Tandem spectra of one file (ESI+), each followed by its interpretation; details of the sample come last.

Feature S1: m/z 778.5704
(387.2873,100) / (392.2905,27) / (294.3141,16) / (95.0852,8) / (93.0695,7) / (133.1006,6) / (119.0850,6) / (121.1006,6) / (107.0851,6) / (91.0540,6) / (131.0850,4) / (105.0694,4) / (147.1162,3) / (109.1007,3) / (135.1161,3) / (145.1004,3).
Ion formula C45H81NO7P+; adduct and structure open. Class: Glycerophospholipids. It comes off at 2974 s.
Fragment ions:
  91.0540 = C7H7+
  93.0695 = C7H9+
  95.0852 = C7H11+
  105.0694 = C8H9+
  107.0851 = C8H11+
  119.0850 = C9H11+
  121.1006 = C9H13+
  131.0850 = C10H11+
  133.1006 = C10H13+
  294.3141 = C20H40N+
  387.2873 = C25H39O3+
  392.2905 = C20H43NO4P+

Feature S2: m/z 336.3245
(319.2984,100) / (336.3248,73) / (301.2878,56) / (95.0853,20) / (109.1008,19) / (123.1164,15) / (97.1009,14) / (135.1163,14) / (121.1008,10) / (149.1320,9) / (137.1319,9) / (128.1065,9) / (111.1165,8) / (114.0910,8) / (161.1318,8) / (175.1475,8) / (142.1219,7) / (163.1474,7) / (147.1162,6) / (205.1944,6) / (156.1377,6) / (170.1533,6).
Ion formula C22H42NO+; adduct and structure open. It comes off at 1572 s.
Fragment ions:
  95.0853 = C7H11+
  97.1009 = C7H13+
  109.1008 = C8H13+
  111.1165 = C8H15+
  114.0910 = C6H12NO+
  121.1008 = C9H13+
  123.1164 = C9H15+
  128.1065 = C7H14NO+
  135.1163 = C10H15+
  137.1319 = C10H17+
  142.1219 = C8H16NO+
  147.1162 = C11H15+
  149.1320 = C11H17+
  156.1377 = C9H18NO+
  161.1318 = C12H17+
  163.1474 = C12H19+
  170.1533 = C10H20NO+
  175.1475 = C13H19+
  205.1944 = C15H25+
  301.2878 = C22H37+ loss of H2O + NH3
  319.2984 = C22H39O+ loss of NH3
  336.3248 = precursor

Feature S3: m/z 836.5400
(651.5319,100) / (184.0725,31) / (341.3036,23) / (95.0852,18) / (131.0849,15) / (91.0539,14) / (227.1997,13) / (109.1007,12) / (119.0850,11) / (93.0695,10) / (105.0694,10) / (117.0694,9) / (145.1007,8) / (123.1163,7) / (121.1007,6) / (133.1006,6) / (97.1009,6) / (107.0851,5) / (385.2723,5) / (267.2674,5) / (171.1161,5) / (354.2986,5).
Level 3: PS 40:6 | C46H78NO10P | [M+H]+. Only the total of carbons and double bonds is known. It comes off at 1588 s.
Fragment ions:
  91.0539 = C7H7+
  93.0695 = C7H9+
  95.0852 = C7H11+
  97.1009 = C7H13+
  105.0694 = C8H9+
  107.0851 = C8H11+
  109.1007 = C8H13+
  117.0694 = C9H9+
  119.0850 = C9H11+
  121.1007 = C9H13+
  123.1163 = C9H15+
  131.0849 = C10H11+
  133.1006 = C10H13+
  145.1007 = C11H13+
  171.1161 = C13H15+
  227.1997 = C14H27O2+
  267.2674 = C18H35O+
  341.3036 = C21H41O3+
  354.2986 = C21H40NO3+
  385.2723 = C25H37O3+

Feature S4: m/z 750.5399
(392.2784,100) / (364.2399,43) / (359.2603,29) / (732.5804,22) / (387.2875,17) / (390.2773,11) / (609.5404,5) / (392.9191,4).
Ion formula C43H77NO7P+; adduct and structure open. Class: Glycerophospholipids. It comes off at 2731 s.
Fragment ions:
  359.2603 = C26H33N+•
  387.2875 = C25H39O3+
  390.2773 = C27H36NO+
  392.2784 = C23H38NO4+

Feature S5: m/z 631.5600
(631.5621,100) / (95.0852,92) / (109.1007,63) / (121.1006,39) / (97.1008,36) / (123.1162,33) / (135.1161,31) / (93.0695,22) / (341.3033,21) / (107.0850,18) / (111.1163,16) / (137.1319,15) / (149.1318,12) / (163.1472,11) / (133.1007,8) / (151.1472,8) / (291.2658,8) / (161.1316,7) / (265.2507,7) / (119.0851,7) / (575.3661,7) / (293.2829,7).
Best ion formula, uncertain: C41H75O4+. It comes off at 1913 s.
Fragment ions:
  93.0695 = C7H9+
  95.0852 = C7H11+
  97.1008 = C7H13+
  107.0850 = C8H11+
  109.1007 = C8H13+
  111.1163 = C8H15+
  119.0851 = C9H11+
  121.1006 = C9H13+
  123.1162 = C9H15+
  133.1007 = C10H13+
  135.1161 = C10H15+
  137.1319 = C10H17+
  149.1318 = C11H17+
  151.1472 = C11H19+
  161.1316 = C12H17+
  163.1472 = C12H19+
  265.2507 = C18H33O+
  291.2658 = C20H35O+
  293.2829 = C20H37O+
  341.3033 = C21H41O3+
  631.5621 = precursor

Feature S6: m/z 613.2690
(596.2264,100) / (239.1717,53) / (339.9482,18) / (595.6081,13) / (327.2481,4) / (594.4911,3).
No annotation. It comes off at 1946 s.

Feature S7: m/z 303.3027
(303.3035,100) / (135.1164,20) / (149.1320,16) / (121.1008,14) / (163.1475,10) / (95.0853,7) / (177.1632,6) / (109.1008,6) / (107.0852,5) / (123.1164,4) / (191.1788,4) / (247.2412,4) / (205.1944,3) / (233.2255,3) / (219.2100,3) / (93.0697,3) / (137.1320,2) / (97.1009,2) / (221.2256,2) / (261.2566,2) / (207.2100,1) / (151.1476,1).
Ion formula C22H39+; adduct and structure open. It comes off at 1744 s.
Structure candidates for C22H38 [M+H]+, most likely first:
  CCC=CCC=CCC=CCC=CCCCCCCCCC (in silico), p=11%
  something else, p=89%
Fragment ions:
  93.0697 = C7H9+
  95.0853 = C7H11+
  97.1009 = C7H13+
  107.0852 = C8H11+
  109.1008 = C8H13+
  121.1008 = C9H13+
  123.1164 = C9H15+
  135.1164 = C10H15+
  137.1320 = C10H17+
  149.1320 = C11H17+
  151.1476 = C11H19+
  163.1475 = C12H19+
  177.1632 = C13H21+
  191.1788 = C14H23+
  205.1944 = C15H25+ loss of C7H14
  207.2100 = C15H27+ loss of C7H12
  219.2100 = C16H27+ loss of C6H12
  221.2256 = C16H29+ loss of C6H10
  233.2255 = C17H29+ loss of C5H10
  247.2412 = C18H31+ loss of C4H8
  261.2566 = C19H33+ loss of C3H6
  303.3035 = precursor

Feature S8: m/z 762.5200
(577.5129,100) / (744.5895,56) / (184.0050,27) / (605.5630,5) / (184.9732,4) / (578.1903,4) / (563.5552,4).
[M+H]+ of PS 34:1, C40H76NO10P (rule-based lipid annotation). It comes off at 1826 s.

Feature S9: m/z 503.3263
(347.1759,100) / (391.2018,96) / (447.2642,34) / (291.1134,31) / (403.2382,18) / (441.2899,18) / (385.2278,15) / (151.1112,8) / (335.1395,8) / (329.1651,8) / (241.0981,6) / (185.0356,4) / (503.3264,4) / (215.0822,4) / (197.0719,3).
Ion C30H48O4P+, likely [M+H]+ of C30H47O4P; structure open. Class: Benzene and substituted derivatives. It comes off at 1552 s.
Structure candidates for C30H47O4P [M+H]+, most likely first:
  bis(2,4-ditert-butylphenyl) 2-hydroxyethyl phosphite, CC(C)(C)c1ccc(OP(OCCO)Oc2ccc(C(C)(C)C)cc2C(C)(C)C)c(C(C)(C)C)c1, p=42%
  something else, p=58%
Fragment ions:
  151.1112 = C10H15O+
  185.0356 = C8H10O3P+
  241.0981 = C12H18O3P+
  291.1134 = C16H20O3P+
  335.1395 = C18H24O4P+
  347.1759 = C20H28O3P+
  391.2018 = C22H32O4P+
  403.2382 = C24H36O3P+
  447.2642 = C26H40O4P+ loss of C4H8
  503.3264 = precursor

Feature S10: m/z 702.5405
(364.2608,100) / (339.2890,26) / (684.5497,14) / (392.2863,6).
Ion formula C39H77NO7P+; adduct and structure open. Class: Glycerophospholipids. It comes off at 2932 s.
Fragment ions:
  339.2890 = C21H39O3+

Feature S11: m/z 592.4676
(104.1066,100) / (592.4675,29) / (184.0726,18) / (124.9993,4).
Lipid LPC O-24:1 (C32H66NO6P, [M+H]+); chains and positions are not fixed. It comes off at 1897 s.
Fragment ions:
  104.1066 = C5H14NO+
  184.0726 = C5H15NO4P+
  592.4675 = precursor

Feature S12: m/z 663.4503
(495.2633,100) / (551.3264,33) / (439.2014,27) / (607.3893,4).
Neutral formula C42H63O4P ([M+H]+); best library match Tris(2,4-di-tert-butylphenyl)phosphate, SMILES CC(C)(C)c1ccc(OP(=O)(Oc2ccc(C(C)(C)C)cc2C(C)(C)C)Oc2ccc(C(C)(C)C)cc2C(C)(C)C)c(C(C)(C)C)c1. Stereochemistry is not determined. Belongs to Organic acids and derivatives / Organic phosphoric acids and derivatives. It comes off at 2819 s.
Fragment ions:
  439.2014 = C26H32O4P+
  495.2633 = C30H40O4P+
  551.3264 = C34H48O4P+
  607.3893 = C38H56O4P+ loss of C4H8

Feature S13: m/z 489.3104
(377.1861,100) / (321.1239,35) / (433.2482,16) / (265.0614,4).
Ion C29H46O4P+, likely [M+H]+ of C29H45O4P; structure open. It comes off at 1505 s.
Structure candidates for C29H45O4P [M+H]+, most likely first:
  bis(2,4-ditert-butylphenyl) methyl phosphate, COP(=O)(Oc1ccc(C(C)(C)C)cc1C(C)(C)C)Oc1ccc(C(C)(C)C)cc1C(C)(C)C, p=24%
  something else, p=76%
Fragment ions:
  265.0614 = C13H14O4P+
  321.1239 = C17H22O4P+
  377.1861 = C21H30O4P+
  433.2482 = C25H38O4P+ loss of C4H8

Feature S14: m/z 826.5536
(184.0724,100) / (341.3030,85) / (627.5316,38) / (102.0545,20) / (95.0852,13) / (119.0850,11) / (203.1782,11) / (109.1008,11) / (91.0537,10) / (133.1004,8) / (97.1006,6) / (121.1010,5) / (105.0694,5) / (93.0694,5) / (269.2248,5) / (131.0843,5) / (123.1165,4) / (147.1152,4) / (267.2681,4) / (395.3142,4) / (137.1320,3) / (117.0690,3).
Ion C45H81NO10P+, likely [M+H]+ of C45H80NO10P; structure open. Class: Glycerophospholipids. It comes off at 1720 s.
Structure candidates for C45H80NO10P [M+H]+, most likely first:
  CCCCCC=CCC=CCC=CCC=CCCCC(=O)OC(COC(=O)CCCCCCCCCCCCCCCCC)COP(=O)(O)OCCNCC(=O)O, p=24%
  something else, p=76%
Fragment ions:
  91.0537 = C7H7+
  93.0694 = C7H9+
  95.0852 = C7H11+
  97.1006 = C7H13+
  102.0545 = C4H8NO2+
  105.0694 = C8H9+
  109.1008 = C8H13+
  119.0850 = C9H11+
  121.1010 = C9H13+
  123.1165 = C9H15+
  131.0843 = C10H11+
  133.1004 = C10H13+
  184.0724 = C5H15NO4P+
  203.1782 = C15H23+
  267.2681 = C18H35O+
  269.2248 = C20H29+
  341.3030 = C21H41O3+
  627.5316 = C41H71O4+

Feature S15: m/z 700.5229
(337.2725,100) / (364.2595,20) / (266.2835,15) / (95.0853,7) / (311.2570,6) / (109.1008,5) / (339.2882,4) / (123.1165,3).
[M+H]+ of PE O-34:3, C39H74NO7P; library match, given at the level the spectrum supports. Sum composition; the individual chains are not resolved. Belongs to ether phosphatidylethanolamine. It comes off at 2616 s.
Fragment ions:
  95.0853 = C7H11+
  109.1008 = C8H13+
  123.1165 = C9H15+
  266.2835 = C18H36N+
  337.2725 = C21H37O3+
  364.2595 = C18H39NO4P+

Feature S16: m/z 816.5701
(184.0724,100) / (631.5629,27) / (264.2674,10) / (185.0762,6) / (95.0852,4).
Ion C44H83NO10P+, likely [M+H]+ of C44H82NO10P; structure open. Class: Glycerophospholipids. It comes off at 1901 s.
Fragment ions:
  184.0724 = C5H15NO4P+
  264.2674 = C18H34N+
  631.5629 = C41H75O4+

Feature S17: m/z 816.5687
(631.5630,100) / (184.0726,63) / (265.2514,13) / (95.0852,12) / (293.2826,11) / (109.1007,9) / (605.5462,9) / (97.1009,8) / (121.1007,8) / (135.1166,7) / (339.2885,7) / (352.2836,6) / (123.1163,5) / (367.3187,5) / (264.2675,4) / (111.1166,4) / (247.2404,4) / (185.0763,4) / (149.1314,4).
Fragments are those of a phosphatidylserine. Mass fits PS 38:2, C44H82NO10P, as [M+H]+. Only the total of carbons and double bonds is known. It comes off at 1772 s.
Fragment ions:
  95.0852 = C7H11+
  97.1009 = C7H13+
  109.1007 = C8H13+
  111.1166 = C8H15+
  121.1007 = C9H13+
  123.1163 = C9H15+
  135.1166 = C10H15+
  264.2675 = C18H34N+
  265.2514 = C18H33O+
  293.2826 = C20H37O+
  339.2885 = C21H39O3+
  352.2836 = C21H38NO3+
  367.3187 = C23H43O3+
  605.5462 = C39H73O4+
  631.5630 = C41H75O4+

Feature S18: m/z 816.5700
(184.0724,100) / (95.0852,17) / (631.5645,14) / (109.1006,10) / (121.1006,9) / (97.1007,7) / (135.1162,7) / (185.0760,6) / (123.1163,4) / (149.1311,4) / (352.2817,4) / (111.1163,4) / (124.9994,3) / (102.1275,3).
Ion C44H83NO10P+, likely [M+H]+ of C44H82NO10P; structure open. Class: Glycerophospholipids. It comes off at 1839 s.
Fragment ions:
  95.0852 = C7H11+
  97.1007 = C7H13+
  109.1006 = C8H13+
  121.1006 = C9H13+
  123.1163 = C9H15+
  135.1162 = C10H15+
  149.1311 = C11H17+
  184.0724 = C5H15NO4P+
  631.5645 = C41H75O4+

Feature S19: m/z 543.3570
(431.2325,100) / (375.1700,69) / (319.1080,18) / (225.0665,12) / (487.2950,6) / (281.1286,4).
Ion C33H52O4P+, likely [M+H]+ of C33H51O4P; structure open. It comes off at 1660 s.
Fragment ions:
  225.0665 = C11H14O3P+
  319.1080 = C17H20O4P+
  375.1700 = C21H28O4P+
  431.2325 = C25H36O4P+
  487.2950 = C29H44O4P+ loss of C4H8

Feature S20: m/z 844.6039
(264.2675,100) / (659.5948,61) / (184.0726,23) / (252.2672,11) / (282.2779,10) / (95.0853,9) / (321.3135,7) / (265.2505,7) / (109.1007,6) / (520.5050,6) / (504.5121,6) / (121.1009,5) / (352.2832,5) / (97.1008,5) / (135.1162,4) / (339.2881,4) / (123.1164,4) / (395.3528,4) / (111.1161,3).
Level 3: PS 40:2 | C46H86NO10P | [M+H]+. It comes off at 2074 s.
Fragment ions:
  95.0853 = C7H11+
  97.1008 = C7H13+
  109.1007 = C8H13+
  121.1009 = C9H13+
  135.1162 = C10H15+
  252.2672 = C17H34N+
  264.2675 = C18H34N+
  265.2505 = C18H33O+
  282.2779 = C18H36NO+
  321.3135 = C22H41O+
  352.2832 = C21H38NO3+
  504.5121 = C34H66NO+
  520.5050 = C34H66NO2+
  659.5948 = C43H79O4+

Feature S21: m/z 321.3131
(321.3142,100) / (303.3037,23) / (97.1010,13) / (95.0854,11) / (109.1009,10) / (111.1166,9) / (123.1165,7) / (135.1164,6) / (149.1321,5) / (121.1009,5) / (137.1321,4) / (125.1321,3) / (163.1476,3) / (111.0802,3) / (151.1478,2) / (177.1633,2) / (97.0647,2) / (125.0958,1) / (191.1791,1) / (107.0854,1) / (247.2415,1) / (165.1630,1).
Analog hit: Lactobacillic acid | CCCCCCC1CC1CCCCCCCCCC(=O)O | [M+H-H2O]+ | delta +42.0470 | +C3H6. That gives C22H41O+. It comes off at 1742 s.
Fragment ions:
  95.0854 = C7H11+
  97.0647 = C6H9O+
  97.1010 = C7H13+
  107.0854 = C8H11+
  109.1009 = C8H13+
  111.0802 = C7H11O+
  111.1166 = C8H15+
  121.1009 = C9H13+
  123.1165 = C9H15+
  125.0958 = C8H13O+
  125.1321 = C9H17+
  135.1164 = C10H15+
  137.1321 = C10H17+
  149.1321 = C11H17+
  151.1478 = C11H19+
  163.1476 = C12H19+
  165.1630 = C12H21+
  177.1633 = C13H21+
  191.1791 = C14H23+
  247.2415 = C18H31+ loss of C4H10O
  303.3037 = C22H39+ loss of H2O
  321.3142 = precursor

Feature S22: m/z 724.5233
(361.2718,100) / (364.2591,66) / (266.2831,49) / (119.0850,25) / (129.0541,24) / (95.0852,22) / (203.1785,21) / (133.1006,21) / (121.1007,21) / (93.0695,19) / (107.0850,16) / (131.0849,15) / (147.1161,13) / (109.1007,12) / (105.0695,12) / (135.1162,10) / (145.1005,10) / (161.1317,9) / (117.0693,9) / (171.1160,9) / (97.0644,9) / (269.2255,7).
Ion formula C41H75NO7P+; adduct and structure open. It comes off at 2530 s.
Fragment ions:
  93.0695 = C7H9+
  95.0852 = C7H11+
  97.0644 = C6H9O+
  105.0695 = C8H9+
  107.0850 = C8H11+
  109.1007 = C8H13+
  117.0693 = C9H9+
  119.0850 = C9H11+
  121.1007 = C9H13+
  129.0541 = C6H9O3+
  131.0849 = C10H11+
  133.1006 = C10H13+
  135.1162 = C10H15+
  145.1005 = C11H13+
  147.1161 = C11H15+
  161.1317 = C12H17+
  171.1160 = C13H15+
  203.1785 = C15H23+
  266.2831 = C18H36N+
  269.2255 = C20H29+
  361.2718 = C23H37O3+
  364.2591 = C18H39NO4P+

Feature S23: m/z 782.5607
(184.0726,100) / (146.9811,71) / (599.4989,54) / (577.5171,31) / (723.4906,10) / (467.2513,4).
Ion formula C42H82NNaO8P+; adduct and structure open. Class: Glycerophospholipids. It comes off at 2606 s.
Fragment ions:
  146.9811 = C2H5NaO4P+
  577.5171 = C37H69O4+
  723.4906 = C39H73NaO8P+ loss of C3H9N

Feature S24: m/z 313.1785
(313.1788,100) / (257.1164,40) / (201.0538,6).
Ion formula C20H25O3+; adduct and structure open. It comes off at 1575 s.
Fragment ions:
  201.0538 = C12H9O3+
  257.1164 = C16H17O3+ loss of C4H8
  313.1788 = precursor

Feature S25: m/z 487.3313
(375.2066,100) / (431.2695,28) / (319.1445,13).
Ion C30H48O3P+, likely [M+H]+ of C30H47O3P; structure open. Class: Benzene and substituted derivatives. It comes off at 1750 s.
Structure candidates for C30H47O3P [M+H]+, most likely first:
  CCP(=O)(Oc1ccc(C(C)(C)C)cc1C(C)(C)C)Oc1ccc(C(C)(C)C)cc1C(C)(C)C (in silico), p=8%
  bis(2,4-ditert-butyl-6-methylphenyl) hydrogen phosphite, Cc1cc(C(C)(C)C)cc(C(C)(C)C)c1OP(O)Oc1c(C)cc(C(C)(C)C)cc1C(C)(C)C, p=6%
  bis(2,4-ditert-butylphenyl) ethyl phosphite, CCOP(Oc1ccc(C(C)(C)C)cc1C(C)(C)C)Oc1ccc(C(C)(C)C)cc1C(C)(C)C, p=4%
  bis(2,6-ditert-butyl-4-methylphenyl) hydrogen phosphite, Cc1cc(C(C)(C)C)c(OP(O)Oc2c(C(C)(C)C)cc(C)cc2C(C)(C)C)c(C(C)(C)C)c1, p=4%
  something else, p=78%
Fragment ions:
  319.1445 = C18H24O3P+
  375.2066 = C22H32O3P+
  431.2695 = C26H40O3P+ loss of C4H8

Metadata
Sample origin: Homo sapiens
Mass spectrometer: LTQ Orbitrap Velos
Preparation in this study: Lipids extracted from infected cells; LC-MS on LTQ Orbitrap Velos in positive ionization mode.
This injection: material: cells; treatment: icSARS-CoV delta ORF6 mutant infection; method: lipidomics, positive ionization, LTQ Orbitrap Velos; strain: 2B4; dose: MOI 5; time: 60 h post-infection
Title: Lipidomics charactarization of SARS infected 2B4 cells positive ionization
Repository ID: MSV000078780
